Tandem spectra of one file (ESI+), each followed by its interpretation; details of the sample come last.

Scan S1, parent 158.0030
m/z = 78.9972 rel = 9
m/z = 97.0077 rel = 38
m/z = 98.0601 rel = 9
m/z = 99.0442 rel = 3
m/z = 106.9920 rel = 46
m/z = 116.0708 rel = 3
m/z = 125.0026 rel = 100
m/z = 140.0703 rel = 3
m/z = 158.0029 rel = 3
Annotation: Not annotated. Observed at 1.3 min.

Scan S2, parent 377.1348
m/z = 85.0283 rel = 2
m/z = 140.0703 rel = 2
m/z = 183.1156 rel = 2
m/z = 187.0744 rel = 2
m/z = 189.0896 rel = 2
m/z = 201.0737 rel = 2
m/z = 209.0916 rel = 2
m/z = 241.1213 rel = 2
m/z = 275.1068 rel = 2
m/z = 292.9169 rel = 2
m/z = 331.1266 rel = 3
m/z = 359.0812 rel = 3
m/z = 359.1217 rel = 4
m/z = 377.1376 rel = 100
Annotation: No confident match or formula. Observed at 1.6 min.

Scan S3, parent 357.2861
m/z = 96.0807 rel = 7 ion = C6H10N+
m/z = 113.1076 rel = 3 ion = C6H13N2+
m/z = 114.0914 rel = 37 ion = C6H12NO+
m/z = 131.1179 rel = 10 ion = C6H15N2O+
m/z = 209.1651 rel = 8 ion = C12H21N2O+
m/z = 226.1921 rel = 3 ion = C12H24N3O+
m/z = 227.1755 rel = 31 ion = C12H23N2O2+
m/z = 244.2020 rel = 22 ion = C12H26N3O2+
m/z = 321.0976 rel = 3
m/z = 322.2495 rel = 5 ion = C18H32N3O2+ (H2O + NH3 lost)
m/z = 339.1111 rel = 3
m/z = 339.2747 rel = 5 ion = C18H35N4O2+ (H2O lost)
m/z = 340.2597 rel = 13 ion = C18H34N3O3+ (NH3 lost)
m/z = 357.2860 rel = 100 ion = precursor
Annotation: Ion C18H37N4O3+, likely [M+H]+ of C18H36N4O3; structure open. Observed at 2.3 min.
Structure candidates for C18H36N4O3 [M+H]+, most likely first: 0.21 NCCCCCC(=O)NCCCCCC(=O)NCCCCCC(N)=O (in silico); 0.79 none of these

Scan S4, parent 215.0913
m/z = 79.0545 rel = 7 ion = C6H7+
m/z = 81.0701 rel = 100 ion = C6H9+
m/z = 105.0700 rel = 4
m/z = 107.0856 rel = 9 ion = C8H11+
m/z = 109.0649 rel = 89 ion = C7H9O+
m/z = 123.0805 rel = 7
m/z = 127.0754 rel = 10 ion = C7H11O2+ (C3H4O3 lost)
m/z = 137.0598 rel = 19 ion = C8H9O2+ (C2H6O3 lost)
m/z = 151.0755 rel = 15 ion = C9H11O2+ (CH2O2 + H2O lost)
m/z = 155.0704 rel = 19 ion = C8H11O3+ (C2H4O2 lost)
m/z = 169.0861 rel = 23 ion = C9H13O3+ (CH2O2 lost)
m/z = 179.0704 rel = 29 ion = C10H11O3+ (2 H2O lost)
m/z = 197.0810 rel = 8 ion = C10H13O4+ (H2O lost)
m/z = 215.0921 rel = 10 ion = precursor
Annotation: Ion C10H15O5+, likely [M+H]+ of C10H14O5; structure open. Observed at 2.6 min.

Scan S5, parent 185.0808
m/z = 91.0542 rel = 3
m/z = 93.0699 rel = 32 ion = C7H9+ (C2H4O4 lost)
m/z = 95.0855 rel = 23 ion = C7H11+ (C2H2O4 lost)
m/z = 97.0648 rel = 6 ion = C6H9O+ (C3H4O3 lost)
m/z = 105.0699 rel = 7 ion = C8H9+ (CH4O4 lost)
m/z = 111.0440 rel = 3
m/z = 111.0804 rel = 11 ion = C7H11O+ (C2H2O3 lost)
m/z = 121.0648 rel = 64 ion = C8H9O+ (CH2O2 + H2O lost)
m/z = 123.0803 rel = 100
m/z = 125.0596 rel = 4 ion = C7H9O2+ (C2H4O2 lost)
m/z = 139.0753 rel = 20 ion = C8H11O2+ (CH2O2 lost)
m/z = 149.0597 rel = 3
m/z = 167.0702 rel = 23 ion = C9H11O3+ (H2O lost)
m/z = 185.0814 rel = 4 ion = precursor
Annotation: Ion C9H13O4+, likely [M+H]+ of C9H12O4; structure open. Observed at 2.8 min.

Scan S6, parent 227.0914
m/z = 100.1121 rel = 29
m/z = 109.0649 rel = 4 ion = C7H9O+
m/z = 121.0648 rel = 6 ion = C8H9O+
m/z = 121.1012 rel = 8
m/z = 123.0804 rel = 9
m/z = 135.0805 rel = 4 ion = C9H11O+ (C2H4O4 lost)
m/z = 139.0753 rel = 86 ion = C8H11O2+ (C3H4O3 lost)
m/z = 163.0753 rel = 17 ion = C10H11O2+ (CH2O2 + H2O lost)
m/z = 167.0704 rel = 4 ion = C9H11O3+ (C2H4O2 lost)
m/z = 169.0859 rel = 4 ion = C9H13O3+ (C2H2O2 lost)
m/z = 181.0859 rel = 100 ion = C10H13O3+ (CH2O2 lost)
m/z = 209.0807 rel = 7 ion = C11H13O4+ (H2O lost)
m/z = 209.1648 rel = 8
m/z = 227.0907 rel = 4 ion = precursor
Annotation: Ion C11H15O5+, likely [M+H]+ of C11H14O5; structure open. Observed at 2.8 min.

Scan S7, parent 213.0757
m/z = 107.0491 rel = 2
m/z = 107.0855 rel = 4 ion = C8H11+
m/z = 109.0648 rel = 3
m/z = 111.0440 rel = 5 ion = C6H7O2+
m/z = 125.0597 rel = 5 ion = C7H9O2+ (C3H4O3 lost)
m/z = 135.0440 rel = 4 ion = C8H7O2+ (C2H6O3 lost)
m/z = 153.0546 rel = 100 ion = C8H9O3+ (C2H4O2 lost)
m/z = 171.0651 rel = 14 ion = C8H11O4+ (C2H2O lost)
m/z = 195.0652 rel = 2
m/z = 213.0757 rel = 43 ion = precursor
Annotation: Ion C10H13O5+, likely [M+H]+ of C10H12O5; structure open. Observed at 2.9 min.
Structure candidates for C10H12O5 [M+H]+, most likely first: 0.36 Asperlin, CC(=O)OC1C=CC(=O)OC1C1OC1C; 0.04 (5-oxo-4,10-dioxatricyclo[5.2.1.02,6]decan-8-yl) acetate, CC(=O)OC1CC2OC1C1C(=O)OCC21; 0.03 CC(=O)OC1CC2OC(=O)CC2C1C=O; 0.57 none of these

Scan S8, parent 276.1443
m/z = 97.0648 rel = 12 ion = C6H9O+
m/z = 107.0856 rel = 7 ion = C8H11+
m/z = 109.0648 rel = 11 ion = C7H9O+
m/z = 111.0805 rel = 8 ion = C7H11O+
m/z = 115.0754 rel = 100 ion = C6H11O2+
m/z = 153.0910 rel = 10 ion = C9H13O2+
m/z = 155.0703 rel = 77 ion = C8H11O3+
m/z = 177.0912 rel = 7 ion = C11H13O2+ (CH9NO4 lost)
m/z = 195.1017 rel = 17 ion = C11H15O3+ (CH7NO3 lost)
m/z = 205.0858 rel = 8 ion = C12H13O3+ (H9NO3 lost)
m/z = 213.1121 rel = 38 ion = C11H17O4+ (CH5NO2 lost)
m/z = 223.0968 rel = 9 ion = C12H15O4+ (2 H2O + NH3 lost)
m/z = 241.1073 rel = 18 ion = C12H17O5+ (H2O + NH3 lost)
m/z = 259.1184 rel = 11 ion = C12H19O6+ (NH3 lost)
Annotation: Ion formula C12H22NO6+; adduct and structure open. Observed at 2.9 min.

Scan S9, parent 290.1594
m/z = 101.0597 rel = 23 ion = C5H9O2+
m/z = 109.0648 rel = 21 ion = C7H9O+
m/z = 111.0441 rel = 20 ion = C6H7O2+
m/z = 121.1012 rel = 12
m/z = 123.0804 rel = 9
m/z = 127.0754 rel = 37 ion = C7H11O2+
m/z = 129.0546 rel = 8 ion = C6H9O3+
m/z = 139.1117 rel = 22 ion = C9H15O+
m/z = 167.1067 rel = 23 ion = C10H15O2+
m/z = 169.0860 rel = 100 ion = C9H13O3+
m/z = 185.1172 rel = 17 ion = C10H17O3+
m/z = 227.1279 rel = 26 ion = C12H19O4+ (CH5NO2 lost)
m/z = 255.1226 rel = 9 ion = C13H19O5+ (H2O + NH3 lost)
m/z = 273.1332 rel = 9 ion = C13H21O6+ (NH3 lost)
Annotation: Ion formula C13H24NO6+; adduct and structure open. Observed at 2.9 min.

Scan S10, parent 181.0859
m/z = 79.0545 rel = 8 ion = C6H7+
m/z = 91.0543 rel = 7 ion = C7H7+ (C3H6O3 lost)
m/z = 93.0699 rel = 16 ion = C7H9+ (C3H4O3 lost)
m/z = 97.0649 rel = 7 ion = C6H9O+ (C4H4O2 lost)
m/z = 107.0856 rel = 32 ion = C8H11+ (C2H2O3 lost)
m/z = 111.0441 rel = 47 ion = C6H7O2+ (C4H6O lost)
m/z = 111.0804 rel = 9 ion = C7H11O+ (C3H2O2 lost)
m/z = 121.0649 rel = 30 ion = C8H9O+ (C2H4O2 lost)
m/z = 121.1012 rel = 16
m/z = 123.0804 rel = 12
m/z = 135.0805 rel = 83 ion = C9H11O+ (CH2O2 lost)
m/z = 139.0755 rel = 21 ion = C8H11O2+ (C2H2O lost)
m/z = 163.0753 rel = 28 ion = C10H11O2+ (H2O lost)
m/z = 181.0852 rel = 100 ion = precursor
Annotation: Ion formula C10H13O3+; adduct and structure open. Observed at 2.9 min.

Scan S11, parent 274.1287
m/z = 101.0598 rel = 100 ion = C5H9O2+
m/z = 109.0649 rel = 4 ion = C7H9O+
m/z = 111.0441 rel = 39 ion = C6H7O2+
m/z = 151.0755 rel = 12 ion = C9H11O2+
m/z = 153.0547 rel = 11 ion = C8H9O3+
m/z = 165.0911 rel = 5 ion = C10H13O2+
m/z = 169.0860 rel = 4
m/z = 179.0702 rel = 4
m/z = 193.0861 rel = 6 ion = C11H13O3+ (CH7NO3 lost)
m/z = 203.0702 rel = 11 ion = C12H11O3+ (H9NO3 lost)
m/z = 211.0967 rel = 7 ion = C11H15O4+ (CH5NO2 lost)
m/z = 221.0810 rel = 11 ion = C12H13O4+ (2 H2O + NH3 lost)
m/z = 239.0916 rel = 80 ion = C12H15O5+ (H2O + NH3 lost)
m/z = 257.1021 rel = 5 ion = C12H17O6+ (NH3 lost)
Annotation: Ion formula C12H20NO6+; adduct and structure open. Observed at 3.0 min.

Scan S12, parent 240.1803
m/z = 89.0598 rel = 3
m/z = 103.0754 rel = 100 ion = C5H11O2+ (piece *CCOCCOC)
m/z = 133.0859 rel = 3
m/z = 147.1016 rel = 18 ion = C7H15O3+ (piece *CCOCCOCCOC)
m/z = 223.1542 rel = 11 ion = C10H23O5+ (NH3 lost)
Annotation: C10H22O5, seen as [M+NH4]+; assigned to Tetraglyme, COCCOCCOCCOCCOC. Observed at 3.0 min.
Structure candidates for C10H22O5 [M+NH4]+, most likely first: 0.97 Tetraglyme, COCCOCCOCCOCCOC; 0.03 none of these

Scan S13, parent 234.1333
m/z = 111.0441 rel = 53 ion = C6H7O2+
m/z = 111.0805 rel = 51 ion = C7H11O+
m/z = 113.0597 rel = 20 ion = C6H9O2+
m/z = 125.0962 rel = 51 ion = C8H13O+
m/z = 127.0754 rel = 15 ion = C7H11O2+
m/z = 129.0910 rel = 14 ion = C7H13O2+
m/z = 135.0804 rel = 15 ion = C9H11O+ (CH9NO4 lost)
m/z = 143.1067 rel = 17 ion = C8H15O2+ (C2H5NO3 lost)
m/z = 153.0911 rel = 56 ion = C9H13O2+ (CH7NO3 lost)
m/z = 163.0754 rel = 13 ion = C10H11O2+ (H9NO3 lost)
m/z = 171.1016 rel = 93 ion = C9H15O3+ (CH5NO2 lost)
m/z = 181.0859 rel = 36 ion = C10H13O3+ (2 H2O + NH3 lost)
m/z = 199.0965 rel = 100 ion = C10H15O4+ (H2O + NH3 lost)
m/z = 217.1073 rel = 19 ion = C10H17O5+ (NH3 lost)
Annotation: Ion formula C10H20NO5+; adduct and structure open. Observed at 3.0 min.

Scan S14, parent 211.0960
m/z = 81.0700 rel = 13 ion = C6H9+
m/z = 107.0856 rel = 5 ion = C8H11+
m/z = 109.0648 rel = 100 ion = C7H9O+
m/z = 111.0440 rel = 30 ion = C6H7O2+
m/z = 123.0804 rel = 23
m/z = 133.0648 rel = 8 ion = C9H9O+ (C2H6O3 lost)
m/z = 137.0599 rel = 4 ion = C8H9O2+ (C3H6O2 lost)
m/z = 151.0754 rel = 80 ion = C9H11O2+ (C2H4O2 lost)
m/z = 153.0546 rel = 100 ion = C8H9O3+ (C3H6O lost)
m/z = 165.0910 rel = 32 ion = C10H13O2+ (CH2O2 lost)
m/z = 169.0859 rel = 6 ion = C9H13O3+ (C2H2O lost)
m/z = 179.0699 rel = 5 ion = C10H11O3+ (CH4O lost)
m/z = 193.0857 rel = 6 ion = C11H13O3+ (H2O lost)
m/z = 211.0959 rel = 8 ion = precursor
Annotation: Ion formula C11H15O4+; adduct and structure open. Observed at 3.1 min.

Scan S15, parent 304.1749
m/z = 101.0597 rel = 47 ion = C5H9O2+
m/z = 103.0389 rel = 43 ion = C4H7O3+
m/z = 109.0648 rel = 37 ion = C7H9O+
m/z = 111.0440 rel = 30 ion = C6H7O2+
m/z = 121.1011 rel = 29
m/z = 127.0753 rel = 94 ion = C7H11O2+
m/z = 139.1117 rel = 46 ion = C9H15O+
m/z = 165.0910 rel = 32 ion = C10H13O2+
m/z = 167.1066 rel = 33 ion = C10H15O2+
m/z = 169.0859 rel = 100 ion = C9H13O3+
m/z = 185.1172 rel = 56 ion = C10H17O3+
m/z = 251.1278 rel = 24 ion = C14H19O4+ (2 H2O + NH3 lost)
m/z = 269.1384 rel = 29 ion = C14H21O5+ (H2O + NH3 lost)
m/z = 287.1483 rel = 28 ion = C14H23O6+ (NH3 lost)
Annotation: Ion C14H26NO6+, likely [M+NH4]+ of C14H22O6; structure open. Observed at 3.1 min.

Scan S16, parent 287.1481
m/z = 101.0598 rel = 54 ion = C5H9O2+
m/z = 103.0390 rel = 55 ion = C4H7O3+
m/z = 109.0649 rel = 78 ion = C7H9O+
m/z = 111.0441 rel = 46 ion = C6H7O2+
m/z = 121.1012 rel = 49
m/z = 123.0804 rel = 36
m/z = 125.0598 rel = 30 ion = C7H9O2+
m/z = 127.0754 rel = 96 ion = C7H11O2+
m/z = 139.1118 rel = 54 ion = C9H15O+
m/z = 165.0911 rel = 41 ion = C10H13O2+
m/z = 167.1068 rel = 28 ion = C10H15O2+
m/z = 169.0861 rel = 100 ion = C9H13O3+
m/z = 185.1176 rel = 23 ion = C10H17O3+
m/z = 187.1118 rel = 21 ion = C13H15O+
Annotation: Ion formula C14H23O6+; adduct and structure open. Co-elutes with S15, which gives this ion as a fragment: possibly formed in the source. Observed at 3.1 min.

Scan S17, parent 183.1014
m/z = 81.0700 rel = 10 ion = C6H9+
m/z = 95.0856 rel = 31 ion = C7H11+ (C3H4O3 lost)
m/z = 97.0649 rel = 9 ion = C6H9O+ (C4H6O2 lost)
m/z = 109.0285 rel = 17 ion = C6H5O2+ (C4H10O lost)
m/z = 109.0649 rel = 49 ion = C7H9O+ (C3H6O2 lost)
m/z = 109.1012 rel = 14 ion = C8H13+ (C2H2O3 lost)
m/z = 119.0856 rel = 15 ion = C9H11+ (CH2O2 + H2O lost)
m/z = 123.0805 rel = 100
m/z = 125.0597 rel = 8 ion = C7H9O2+ (C3H6O lost)
m/z = 137.0962 rel = 24 ion = C9H13O+ (CH2O2 lost)
m/z = 141.0910 rel = 10 ion = C8H13O2+ (C2H2O lost)
m/z = 147.0805 rel = 10 ion = C10H11O+ (2 H2O lost)
m/z = 165.0911 rel = 24 ion = C10H13O2+ (H2O lost)
m/z = 183.1013 rel = 17 ion = precursor
Annotation: Ion formula C10H15O3+; adduct and structure open. Observed at 3.1 min.

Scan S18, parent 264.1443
m/z = 99.0804 rel = 12 ion = C6H11O+
m/z = 109.0648 rel = 91 ion = C7H9O+
m/z = 121.1011 rel = 20
m/z = 123.0804 rel = 39
m/z = 127.0753 rel = 44 ion = C7H11O2+
m/z = 141.0909 rel = 31 ion = C8H13O2+
m/z = 145.0859 rel = 35 ion = C7H13O3+
m/z = 159.1016 rel = 12 ion = C8H15O3+
m/z = 161.0596 rel = 14 ion = C10H9O2+
m/z = 169.0859 rel = 100 ion = C9H13O3+ (C2H9NO3 lost)
m/z = 179.0702 rel = 32 ion = C10H11O3+ (CH11NO3 lost)
m/z = 183.1015 rel = 97 ion = C10H15O3+ (CH7NO3 lost)
m/z = 229.1071 rel = 50 ion = C11H17O5+ (H2O + NH3 lost)
m/z = 247.1176 rel = 31 ion = C11H19O6+ (NH3 lost)
Annotation: Ion formula C11H22NO6+; adduct and structure open. Observed at 3.1 min.

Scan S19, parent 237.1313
m/z = 95.0491 rel = 4
m/z = 111.1169 rel = 27 ion = C8H15+
m/z = 125.0056 rel = 14 ion = C6H5OS+
m/z = 139.0212 rel = 100 ion = C7H7OS+ (C7H14 lost)
m/z = 167.0526 rel = 17 ion = C9H11OS+ (C5H10 lost)
m/z = 237.1314 rel = 44 ion = precursor
Annotation: Ion formula C14H21OS+; adduct and structure open. Observed at 3.2 min.

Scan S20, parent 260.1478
m/z = 97.0648 rel = 29 ion = C6H9O+
m/z = 99.0441 rel = 59 ion = C5H7O2+
m/z = 111.0441 rel = 29 ion = C6H7O2+
m/z = 133.1012 rel = 24 ion = C10H13+
m/z = 137.0961 rel = 26 ion = C9H13O+
m/z = 155.1067 rel = 25 ion = C9H15O2+
m/z = 161.0961 rel = 23 ion = C11H13O+ (CH9NO4 lost)
m/z = 167.0703 rel = 31 ion = C9H11O3+ (C3H11NO2 lost)
m/z = 179.1067 rel = 89 ion = C11H15O2+ (CH7NO3 lost)
m/z = 189.0910 rel = 23 ion = C12H13O2+ (H9NO3 lost)
m/z = 197.1172 rel = 58 ion = C11H17O3+ (CH5NO2 lost)
m/z = 207.1016 rel = 78 ion = C12H15O3+ (2 H2O + NH3 lost)
m/z = 225.1123 rel = 100 ion = C12H17O4+ (H2O + NH3 lost)
m/z = 243.1229 rel = 34 ion = C12H19O5+ (NH3 lost)
Annotation: Ion C12H22NO5+, likely [M+NH4]+ of C12H18O5; structure open. Observed at 3.2 min.

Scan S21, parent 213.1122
m/z = 91.0541 rel = 3
m/z = 93.0698 rel = 19 ion = C7H9+
m/z = 107.0855 rel = 46 ion = C8H11+
m/z = 109.0647 rel = 100 ion = C7H9O+
m/z = 125.0960 rel = 4 ion = C8H13O+ (C3H4O3 lost)
m/z = 131.0854 rel = 2
m/z = 135.0803 rel = 16 ion = C9H11O+ (C2H6O3 lost)
m/z = 137.0596 rel = 10 ion = C8H9O2+ (C3H8O2 lost)
m/z = 149.0960 rel = 15 ion = C10H13O+ (CH2O2 + H2O lost)
m/z = 153.0909 rel = 29 ion = C9H13O2+ (C2H4O2 lost)
m/z = 167.1066 rel = 4 ion = C10H15O2+ (CH2O2 lost)
m/z = 177.0909 rel = 23 ion = C11H13O2+ (2 H2O lost)
m/z = 195.1014 rel = 7 ion = C11H15O3+ (H2O lost)
m/z = 213.1113 rel = 4 ion = precursor
Annotation: Ion formula C11H17O4+; adduct and structure open. Observed at 3.2 min.

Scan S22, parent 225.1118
m/z = 97.0648 rel = 12 ion = C6H9O+
m/z = 99.0441 rel = 21 ion = C5H7O2+
m/z = 109.0648 rel = 11 ion = C7H9O+
m/z = 111.0441 rel = 38 ion = C6H7O2+
m/z = 119.0856 rel = 11 ion = C9H11+
m/z = 123.0804 rel = 35
m/z = 137.0961 rel = 14 ion = C9H13O+ (C3H4O3 lost)
m/z = 147.0804 rel = 12 ion = C10H11O+ (C2H6O3 lost)
m/z = 161.0962 rel = 14 ion = C11H13O+ (CH2O2 + H2O lost)
m/z = 165.0911 rel = 100 ion = C10H13O2+ (C2H4O2 lost)
m/z = 167.0703 rel = 19 ion = C9H11O3+ (C3H6O lost)
m/z = 179.1065 rel = 20 ion = C11H15O2+ (CH2O2 lost)
m/z = 207.1025 rel = 16 ion = C12H15O3+ (H2O lost)
m/z = 225.1121 rel = 72 ion = precursor
Annotation: Ion formula C12H17O4+; adduct and structure open. May be an in-source fragment of S20. Observed at 3.2 min.

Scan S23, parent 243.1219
m/z = 97.0648 rel = 7 ion = C6H9O+
m/z = 99.0441 rel = 100 ion = C5H7O2+
m/z = 109.0648 rel = 13 ion = C7H9O+
m/z = 111.0440 rel = 6 ion = C6H7O2+
m/z = 125.0597 rel = 8 ion = C7H9O2+
m/z = 135.0440 rel = 9
m/z = 137.0961 rel = 15 ion = C9H13O+
m/z = 153.0547 rel = 9 ion = C8H9O3+ (C4H10O2 lost)
m/z = 179.1067 rel = 25 ion = C11H15O2+ (CH2O2 + H2O lost)
m/z = 183.1017 rel = 13 ion = C10H15O3+ (C2H4O2 lost)
m/z = 197.1171 rel = 5 ion = C11H17O3+ (CH2O2 lost)
m/z = 207.1017 rel = 5 ion = C12H15O3+ (2 H2O lost)
m/z = 225.1123 rel = 8 ion = C12H17O4+ (H2O lost)
m/z = 243.1224 rel = 8 ion = precursor
Annotation: Ion formula C12H19O5+; adduct and structure open. Observed at 3.2 min.

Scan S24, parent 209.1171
m/z = 93.0700 rel = 5 ion = C7H9+
m/z = 107.0492 rel = 3 ion = C7H7O+
m/z = 111.0441 rel = 4 ion = C6H7O2+ (C6H10O lost)
m/z = 121.0648 rel = 3 ion = C8H9O+ (C4H8O2 lost)
m/z = 121.1012 rel = 17
m/z = 123.0804 rel = 3
m/z = 131.0856 rel = 4
m/z = 135.0804 rel = 4 ion = C9H11O+ (C3H6O2 lost)
m/z = 145.1013 rel = 3
m/z = 149.0962 rel = 100 ion = C10H13O+ (C2H4O2 lost)
m/z = 163.1117 rel = 4 ion = C11H15O+ (CH2O2 lost)
m/z = 167.1067 rel = 31 ion = C10H15O2+ (C2H2O lost)
m/z = 173.0961 rel = 4 ion = C12H13O+ (2 H2O lost)
m/z = 191.1066 rel = 36 ion = C12H15O2+ (H2O lost)
Annotation: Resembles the [M+H-H2O]+ spectrum of 3-hydroxy-4,6-nonadienoic acid (CCC=CC=CC(O)CC(=O)O, m/z 153.0910); the precursor differs by +C3H4O. Ion formula C12H17O3+. The scaffold is a hypothesis. Observed at 3.2 min.

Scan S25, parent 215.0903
m/z = 81.0700 rel = 7 ion = C6H9+
m/z = 85.0649 rel = 5 ion = C5H9O+
m/z = 95.0491 rel = 17 ion = C6H7O+
m/z = 97.0648 rel = 4 ion = C6H9O+
m/z = 109.0648 rel = 54 ion = C7H9O+
m/z = 109.1012 rel = 4 ion = C8H13+
m/z = 123.0804 rel = 7
m/z = 127.0753 rel = 100 ion = C7H11O2+ (C3H4O3 lost)
m/z = 137.0597 rel = 45 ion = C8H9O2+ (C2H6O3 lost)
m/z = 141.0546 rel = 9 ion = C7H9O3+ (C3H6O2 lost)
m/z = 155.0702 rel = 59 ion = C8H11O3+ (C2H4O2 lost)
m/z = 165.0546 rel = 26 ion = C9H9O3+ (CH6O2 lost)
m/z = 169.0861 rel = 8 ion = C9H13O3+ (CH2O2 lost)
m/z = 183.0652 rel = 5 ion = C9H11O4+ (CH4O lost)
Annotation: Ion formula C10H15O5+; adduct and structure open. Observed at 3.3 min.

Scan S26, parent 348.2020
m/z = 81.0700 rel = 3
m/z = 101.0597 rel = 7 ion = C5H9O2+
m/z = 109.0648 rel = 34 ion = C7H9O+
m/z = 111.0440 rel = 5 ion = C6H7O2+
m/z = 121.1012 rel = 3
m/z = 123.0804 rel = 9
m/z = 127.0753 rel = 3
m/z = 141.0909 rel = 3
m/z = 169.0860 rel = 100 ion = C9H13O3+
m/z = 267.1596 rel = 4 ion = C15H23O4+ (CH7NO3 lost)
m/z = 313.1654 rel = 6 ion = C16H25O6+ (H2O + NH3 lost)
Annotation: Ion C16H30NO7+, likely [M+NH4]+ of C16H26O7; structure open. Observed at 3.3 min.

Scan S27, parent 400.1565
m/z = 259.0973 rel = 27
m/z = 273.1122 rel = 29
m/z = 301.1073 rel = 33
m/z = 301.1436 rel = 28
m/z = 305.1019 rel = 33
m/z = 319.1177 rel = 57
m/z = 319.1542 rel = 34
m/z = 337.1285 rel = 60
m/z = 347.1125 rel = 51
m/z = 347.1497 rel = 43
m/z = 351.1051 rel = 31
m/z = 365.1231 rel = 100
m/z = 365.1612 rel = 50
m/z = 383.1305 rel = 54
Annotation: Unassigned. Observed at 3.3 min.

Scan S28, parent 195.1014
m/z = 93.0699 rel = 14 ion = C7H9+
m/z = 107.0855 rel = 20 ion = C8H11+ (C3H4O3 lost)
m/z = 109.0648 rel = 16 ion = C7H9O+ (C4H6O2 lost)
m/z = 111.0805 rel = 18 ion = C7H11O+ (C4H4O2 lost)
m/z = 121.0648 rel = 9 ion = C8H9O+ (C3H6O2 lost)
m/z = 121.1012 rel = 13
m/z = 135.0805 rel = 34 ion = C9H11O+ (C2H4O2 lost)
m/z = 137.0597 rel = 11 ion = C8H9O2+ (C3H6O lost)
m/z = 137.0961 rel = 8 ion = C9H13O+ (C2H2O2 lost)
m/z = 149.0962 rel = 24 ion = C10H13O+ (CH2O2 lost)
m/z = 152.0832 rel = 69 ion = C9H12O2+•
m/z = 153.0910 rel = 35 ion = C9H13O2+ (C2H2O lost)
m/z = 177.0907 rel = 16 ion = C11H13O2+ (H2O lost)
m/z = 195.1014 rel = 100 ion = precursor
Annotation: Ion formula C11H15O3+; adduct and structure open. Observed at 3.3 min.

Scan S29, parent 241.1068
m/z = 97.0648 rel = 2 ion = C6H9O+
m/z = 111.0441 rel = 2 ion = C6H7O2+
m/z = 111.0804 rel = 2 ion = C7H11O+
m/z = 121.0648 rel = 5 ion = C8H9O+
m/z = 123.0804 rel = 27
m/z = 139.0753 rel = 80 ion = C8H11O2+
m/z = 163.0753 rel = 15 ion = C10H11O2+ (C2H6O3 lost)
m/z = 181.0858 rel = 100 ion = C10H13O3+ (C2H4O2 lost)
m/z = 209.0808 rel = 8 ion = C11H13O4+ (CH4O lost)
m/z = 223.1326 rel = 3
m/z = 241.1064 rel = 5 ion = precursor
Annotation: Level 3: related to the [M+H]+ ion of Papyracillic acid A, C=C1C(C)C(C)(O)OC12OC(=O)C=C2OC, with +CH2 (+14.0157 Da). That gives C12H16O5 ([M+H]+). Treat the relationship as a lead only. Observed at 3.5 min.

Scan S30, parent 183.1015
m/z = 95.0492 rel = 12 ion = C6H7O+ (C4H8O2 lost)
m/z = 95.0855 rel = 40 ion = C7H11+ (C3H4O3 lost)
m/z = 109.0649 rel = 27 ion = C7H9O+ (C3H6O2 lost)
m/z = 111.0441 rel = 45 ion = C6H7O2+ (C4H8O lost)
m/z = 113.0598 rel = 8 ion = C6H9O2+ (C4H6O lost)
m/z = 119.0856 rel = 9 ion = C9H11+ (CH2O2 + H2O lost)
m/z = 123.0442 rel = 10 ion = C7H7O2+ (C3H8O lost)
m/z = 123.0805 rel = 100
m/z = 125.0597 rel = 29 ion = C7H9O2+ (C3H6O lost)
m/z = 137.0597 rel = 10 ion = C8H9O2+ (C2H6O lost)
m/z = 137.0961 rel = 28 ion = C9H13O+ (CH2O2 lost)
m/z = 141.0910 rel = 14 ion = C8H13O2+ (C2H2O lost)
m/z = 165.0911 rel = 24 ion = C10H13O2+ (H2O lost)
m/z = 183.1016 rel = 40 ion = precursor
Annotation: Ion formula C10H15O3+; adduct and structure open. Observed at 3.5 min.

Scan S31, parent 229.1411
m/z = 97.0648 rel = 2 ion = C6H9O+
m/z = 105.0700 rel = 3 ion = C8H9+
m/z = 107.0857 rel = 3 ion = C8H11+
m/z = 109.0649 rel = 11 ion = C7H9O+
m/z = 109.1013 rel = 3 ion = C8H13+
m/z = 123.0805 rel = 11
m/z = 137.0598 rel = 3
m/z = 147.1170 rel = 3
m/z = 151.0756 rel = 5
m/z = 151.1119 rel = 3 ion = C10H15O+ (H7NaO3 lost)
m/z = 169.0864 rel = 3
m/z = 179.0704 rel = 4
m/z = 183.1019 rel = 4
m/z = 229.1414 rel = 100 ion = precursor
Annotation: Ion C10H22NaO4+, likely [M+Na]+ of C10H22O4; structure open. This ion alone may not settle the call. Observed at 3.5 min.

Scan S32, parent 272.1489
m/z = 109.0648 rel = 13 ion = C7H9O+
m/z = 111.0440 rel = 100 ion = C6H7O2+
m/z = 121.1011 rel = 9
m/z = 123.1168 rel = 9 ion = C9H15+
m/z = 127.0753 rel = 5 ion = C7H11O2+
m/z = 139.1117 rel = 13 ion = C9H15O+
m/z = 149.0961 rel = 5 ion = C10H13O+
m/z = 167.1066 rel = 80 ion = C10H15O2+
m/z = 173.0961 rel = 6 ion = C12H13O+ (CH9NO4 lost)
m/z = 191.1065 rel = 6 ion = C12H15O2+ (CH7NO3 lost)
m/z = 209.1172 rel = 20 ion = C12H17O3+ (CH5NO2 lost)
m/z = 219.1016 rel = 9 ion = C13H15O3+ (2 H2O + NH3 lost)
m/z = 237.1121 rel = 10 ion = C13H17O4+ (H2O + NH3 lost)
m/z = 255.1227 rel = 33 ion = C13H19O5+ (NH3 lost)
Annotation: Ion C13H22NO5+, likely [M+NH4]+ of C13H18O5; structure open. Observed at 3.5 min.

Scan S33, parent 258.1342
m/z = 111.0441 rel = 6 ion = C6H7O2+
m/z = 113.0597 rel = 100 ion = C6H9O2+
m/z = 135.0804 rel = 3
m/z = 149.0961 rel = 3
m/z = 177.0911 rel = 9 ion = C11H13O2+ (CH7NO3 lost)
m/z = 205.0860 rel = 9 ion = C12H13O3+ (2 H2O + NH3 lost)
m/z = 223.0967 rel = 14 ion = C12H15O4+ (H2O + NH3 lost)
m/z = 241.1071 rel = 10 ion = C12H17O5+ (NH3 lost)
Annotation: Ion C12H20NO5+, likely [M+NH4]+ of C12H16O5; structure open. Observed at 3.5 min.

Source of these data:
Source given for the study: environmental samples
Mass spectrometer: Q Exactive
Method: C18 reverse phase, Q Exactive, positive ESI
Extract: solid phase extraction (PPL), methanol
Material: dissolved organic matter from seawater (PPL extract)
Study: Lab ETNP 2017 and 2018
